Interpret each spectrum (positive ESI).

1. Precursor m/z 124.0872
54.0343;1 C3H4N+ (loss of C3H6N2), 56.0499;1 C3H6N+ (loss of C3H4N2), 59.0608;1, 68.0498;1 C4H6N+ (loss of C2H4N2), 81.0449;9 C4H5N2+ (loss of C2H5N), 82.0527;11, 83.0605;21 C4H7N2+ (loss of C2H3N), 84.0445;2, 84.0638;1, 85.0761;1, 95.0604;1, 96.0682;1, 97.0761;1 C5H9N2+ (loss of HCN), 107.0605;4 C6H7N2+ (loss of NH3), 124.0872;100 C6H10N3+ precursor
ID: The ion is C6H10N3+. Elutes at 446 s.

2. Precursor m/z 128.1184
58.0656;3, 59.0609;24 C2H7N2+ (loss of C4H7N), 60.0449;13, 70.0655;44 C4H8N+ (loss of C2H6N2), 71.0688;2, 72.0811;3, 83.0605;9 C4H7N2+ (loss of C2H7N), 84.0445;4, 84.0809;4 C5H10N+ (loss of CH4N2), 85.0761;28 C4H9N2+ (loss of C2H5N), 86.0602;4, 86.0713;2, 86.0965;2, 87.0918;3, 111.0918;100 C6H11N2+ (loss of NH3), 112.0952;7, 128.1185;15 C6H14N3+ precursor
ID: The ion is C6H14N3+. Elutes at 456 s.
Possible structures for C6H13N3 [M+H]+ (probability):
- 2-(2-methyl-4,5-dihydroimidazol-1-yl)ethanamine, CC1=NCCN1CCN (10%)
- other (90%)

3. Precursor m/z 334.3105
67.0547;5 C5H7+, 72.0811;5 C4H10N+, 81.0336;4 C5H5O+, 81.0701;7 C6H9+, 90.9767;5, 95.0856;5 C7H11+, 97.0650;17 C6H9O+, 97.1012;3 C7H13+, 98.0602;7 C5H8NO+, 99.0443;5, 101.0598;8, 109.0650;4 C7H9O+, 109.1015;4 C8H13+, 113.0599;5, 115.0755;10, 116.0282;4, 123.0806;9 C8H11O+, 125.0599;4, 130.9851;3, 151.0966;4, 169.0860;6, 334.3108;100 C22H40NO+ precursor
ID: The ion is C22H40NO+. Elutes at 452 s.

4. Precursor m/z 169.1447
56.0500;17 C3H6N+, 58.0656;15 C3H8N+, 59.0609;57 C2H7N2+, 70.0655;21 C4H8N+ (loss of C4H9N3), 83.0605;35 C4H7N2+ (loss of C4H10N2), 84.0809;20 C5H10N+ (loss of C3H7N3), 85.0761;20 C4H9N2+ (loss of C4H8N2), 97.0761;20 C5H9N2+ (loss of C3H8N2), 98.0714;30 C4H8N3+ (loss of C4H9N), 109.0650;22, 109.0762;15 C6H9N2+ (loss of C2H8N2), 110.0714;27 C5H8N3+ (loss of C3H9N), 111.0443;16, 111.0918;100 C6H11N2+ (loss of C2H6N2), 123.0806;18, 124.0872;62 C6H10N3+ (loss of C2H7N), 125.0714;18, 125.0824;24 C5H9N4+ (loss of C3H8), 126.0857;37, 126.1029;18 C6H12N3+ (loss of C2H5N), 152.1185;15 C8H14N3+ (loss of NH3), 169.1449;33 C8H17N4+ precursor
ID: Ion C8H17N4+, likely [M+H]+ of C8H16N4; structure open. Elutes at 451 s.

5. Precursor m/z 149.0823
66.0342;4 C4H4N+ (loss of C3H5N3), 67.0295;100 C3H3N2+ (loss of C4H6N2), 68.0328;3, 68.0498;2, 107.0605;9 C6H7N2+ (loss of CH2N2), 108.0557;5 C5H6N3+ (loss of C2H3N), 108.0683;10, 109.0636;3, 109.0762;7 C6H9N2+ (loss of CN2), 111.0793;2, 122.0715;4 C6H8N3+ (loss of HCN), 149.0824;14 C7H9N4+ precursor
ID: The ion is C7H9N4+. Elutes at 445 s.
